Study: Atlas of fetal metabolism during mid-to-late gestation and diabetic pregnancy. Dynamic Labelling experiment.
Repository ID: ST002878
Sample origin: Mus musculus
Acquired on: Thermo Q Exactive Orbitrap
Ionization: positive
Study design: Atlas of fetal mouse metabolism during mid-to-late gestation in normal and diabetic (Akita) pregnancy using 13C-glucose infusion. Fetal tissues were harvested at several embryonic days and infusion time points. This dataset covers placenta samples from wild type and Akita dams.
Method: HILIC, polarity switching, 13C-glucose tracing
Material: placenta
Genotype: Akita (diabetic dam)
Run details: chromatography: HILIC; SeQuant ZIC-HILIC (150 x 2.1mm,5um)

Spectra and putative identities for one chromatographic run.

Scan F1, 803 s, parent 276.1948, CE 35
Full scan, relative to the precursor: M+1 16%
57.071 (7, C4H9+), 161.096 (4, C11H13O+), 177.128 (8, C12H17O+), 233.190 (15, C16H25O+), 234.185 (100, C15H24NO+)
-> The ion is C17H26NO2+. Estimated probability 0.93.
Ranked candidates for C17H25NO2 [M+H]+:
CC(C)(C)c1cc(C2CC(=O)N2)cc(C(C)(C)C)c1O (in silico): 0.10
3-(3,5-ditert-butyl-2-hydroxyphenyl)prop-2-enamide, CC(C)(C)c1cc(C=CC(N)=O)c(O)c(C(C)(C)C)c1: 0.03
not listed: 0.87

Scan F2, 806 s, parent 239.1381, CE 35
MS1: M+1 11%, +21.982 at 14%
56.050 (5, C3H6N+), 88.040 (5, C3H6NO2+), 164.107 (5, C10H14NO+), 165.139 (19, C10H17N2+), 166.122 (4, C10H16NO+), 176.107 (7, C11H14NO+), 193.133 (100, C11H17N2O+), 212.128 (26, C11H18NO3+), 221.128 (6, C12H17N2O2+), 239.138 (21, precursor)
-> The ion is C12H19N2O3+. Class: Carboxylic acids and derivatives. Estimated probability 0.98.
Ranked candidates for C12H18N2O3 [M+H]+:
O=C(O)C1C2CNCC(C2)C2CCCC(=O)N21: 0.04
2-amino-6-(2-formyl-5-methylpyrrol-1-yl)hexanoic acid, Cc1ccc(C=O)n1CCCCC(N)C(=O)O (in silico): 0.04
O=C(O)C1CC2(CN1)CC1(CCCC1)NC2=O: 0.03
not listed: 0.89

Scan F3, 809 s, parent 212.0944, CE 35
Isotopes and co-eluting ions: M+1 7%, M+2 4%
58.066 (1, C3H8N+), 72.081 (5, C4H10N+), 88.076 (1, C4H10NO+), 90.092 (13, C4H12NO+), 123.011 (8, C3H7O3S+), 164.037 (1, C5H10NO3S+), 168.069 (4, C5H14NO3S+), 212.095 (100, precursor)
-> The ion is C7H18NO4S+. Estimated probability 1.00.

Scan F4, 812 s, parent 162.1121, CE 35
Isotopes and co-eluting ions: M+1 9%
60.082 (14, C3H10N+), 60.972 (2), 85.029 (5, C4H5O2+), 102.091 (6, C5H12NO+), 103.039 (27, C4H7O3+), 153.144 (3), 162.112 (100, precursor)
-> The ion is C7H16NO3+. Estimated probability 1.00.

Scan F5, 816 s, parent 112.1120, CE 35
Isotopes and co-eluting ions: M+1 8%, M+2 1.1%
67.055 (6, C5H7+), 95.061 (9), 95.086 (61, C7H11+), 112.112 (100, precursor)
-> The ion is C7H14N+. Estimated probability 1.00.

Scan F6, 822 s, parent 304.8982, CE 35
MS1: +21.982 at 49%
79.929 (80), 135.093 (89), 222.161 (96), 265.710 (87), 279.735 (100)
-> Not annotated.

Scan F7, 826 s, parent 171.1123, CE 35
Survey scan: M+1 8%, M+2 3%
72.045 (10, C3H6NO+), 83.086 (4, C6H11+), 89.071 (15, C3H9N2O+), 114.091 (3, C6H12NO+), 125.107 (63, C7H13N2+), 142.086 (3, C7H12NO2+), 154.086 (5, C8H12NO2+), 171.113 (100, precursor)
-> The ion is C8H15N2O2+. Estimated probability 0.99.

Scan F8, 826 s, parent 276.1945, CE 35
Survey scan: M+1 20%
57.071 (9, C4H9+), 177.127 (6, C12H17O+), 233.189 (16, C16H25O+), 234.185 (100, C15H24NO+)
-> The ion is C17H26NO2+. Estimated probability 0.99.

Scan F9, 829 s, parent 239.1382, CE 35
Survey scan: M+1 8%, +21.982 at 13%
56.050 (7, C3H6N+), 110.060 (4, C6H8NO+), 148.112 (6, C10H14N+), 165.138 (25, C10H17N2+), 166.123 (5, C10H16NO+), 176.107 (11, C11H14NO+), 183.817 (4), 193.133 (100, C11H17N2O+), 212.128 (25, C11H18NO3+), 222.857 (4), 239.139 (22, precursor)
-> The ion is C12H19N2O3+. Estimated probability 0.98.
Ranked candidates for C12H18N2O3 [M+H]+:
O=C(O)C1C2CNCC(C2)C2CCCC(=O)N21: 0.04
2-amino-6-(2-formyl-5-methylpyrrol-1-yl)hexanoic acid, Cc1ccc(C=O)n1CCCCC(N)C(=O)O (in silico): 0.04
O=C(O)C1CC2(CN1)CC1(CCCC1)NC2=O: 0.03
not listed: 0.89

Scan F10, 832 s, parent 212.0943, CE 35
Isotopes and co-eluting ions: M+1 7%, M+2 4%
58.066 (1, C3H8N+), 59.050 (1, C3H7O+), 72.081 (4, C4H10N+), 90.092 (13, C4H12NO+), 123.011 (8, C3H7O3S+), 141.021 (1, C3H9O4S+), 164.037 (1, C5H10NO3S+), 168.069 (5, C5H14NO3S+), 212.095 (100, precursor)
-> The ion is C7H18NO4S+. Estimated probability 1.00.

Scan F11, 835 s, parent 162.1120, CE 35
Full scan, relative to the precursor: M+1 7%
60.048 (1), 60.081 (12, C3H10N+), 85.029 (6, C4H5O2+), 102.092 (8, C5H12NO+), 103.039 (21, C4H7O3+), 162.112 (100, precursor)
-> The ion is C7H16NO3+. Estimated probability 1.00.

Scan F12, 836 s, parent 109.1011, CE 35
67.055 (100, C5H7+), 81.070 (42, C6H9+), 109.102 (94, precursor)
-> The ion is C8H13+. Estimated probability 1.00.

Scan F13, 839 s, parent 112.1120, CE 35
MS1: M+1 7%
67.055 (6, C5H7+), 95.061 (9), 95.086 (64, C7H11+), 112.112 (100, precursor)
-> The ion is C7H14N+. Estimated probability 1.00.

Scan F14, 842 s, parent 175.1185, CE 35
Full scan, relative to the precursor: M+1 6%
60.056 (54), 70.066 (100, C4H8N+), 72.081 (7, C4H10N+), 112.087 (9, C5H10N3+), 116.071 (75, C5H10NO2+), 130.097 (31, C5H12N3O+), 157.108 (4, C6H13N4O+), 158.092 (21, C6H12N3O2+), 175.119 (67, precursor)
-> [M+H]+ of Arginine (C6H14N4O2); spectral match. NC(N)=NCCCC(N)C(=O)O

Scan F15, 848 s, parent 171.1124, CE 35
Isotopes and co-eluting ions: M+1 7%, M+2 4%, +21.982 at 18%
72.045 (8, C3H6NO+), 83.086 (3, C6H11+), 89.071 (13, C3H9N2O+), 108.081 (2, C7H10N+), 114.091 (3, C6H12NO+), 125.107 (53, C7H13N2+), 126.091 (4, C7H12NO+), 142.086 (3, C7H12NO2+), 154.086 (4, C8H12NO2+), 171.112 (100, precursor)
-> The ion is C8H15N2O2+. Estimated probability 0.99.

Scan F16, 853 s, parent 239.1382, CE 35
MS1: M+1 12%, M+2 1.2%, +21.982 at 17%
91.054 (5, C7H7+), 148.111 (6, C10H14N+), 165.138 (19, C10H17N2+), 166.123 (10, C10H16NO+), 176.107 (8, C11H14NO+), 193.133 (100, C11H17N2O+), 212.128 (18, C11H18NO3+), 239.139 (24, precursor)
-> The ion is C12H19N2O3+. Estimated probability 0.98.
Ranked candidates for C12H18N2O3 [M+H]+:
O=C(O)C1C2CNCC(C2)C2CCCC(=O)N21: 0.04
2-amino-6-(2-formyl-5-methylpyrrol-1-yl)hexanoic acid, Cc1ccc(C=O)n1CCCCC(N)C(=O)O (in silico): 0.04
O=C(O)C1CC2(CN1)CC1(CCCC1)NC2=O: 0.03
not listed: 0.89

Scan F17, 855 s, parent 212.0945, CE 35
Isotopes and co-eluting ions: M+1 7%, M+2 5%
58.066 (1, C3H8N+), 72.081 (4, C4H10N+), 88.076 (1, C4H10NO+), 90.092 (12, C4H12NO+), 123.011 (7, C3H7O3S+), 141.021 (1, C3H9O4S+), 164.037 (1, C5H10NO3S+), 168.069 (4, C5H14NO3S+), 212.095 (100, precursor)
-> The ion is C7H18NO4S+. Class: Organic sulfonic acids and derivatives. Estimated probability 1.00.

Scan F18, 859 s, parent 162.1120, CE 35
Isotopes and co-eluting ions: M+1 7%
60.081 (13, C3H10N+), 85.029 (5, C4H5O2+), 102.092 (7, C5H12NO+), 103.039 (21, C4H7O3+), 121.970 (2), 162.112 (100, precursor)
-> The ion is C7H16NO3+. Estimated probability 1.00.

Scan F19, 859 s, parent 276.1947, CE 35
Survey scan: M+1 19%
57.071 (8, C4H9+), 177.126 (8, C12H17O+), 233.191 (14, C16H25O+), 234.185 (100, C15H24NO+)
-> The ion is C17H26NO2+. Estimated probability 0.99.

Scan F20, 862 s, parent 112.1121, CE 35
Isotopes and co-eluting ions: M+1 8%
67.055 (6, C5H7+), 95.061 (6), 95.086 (61, C7H11+), 112.112 (100, precursor)
-> The ion is C7H14N+. Estimated probability 1.00.
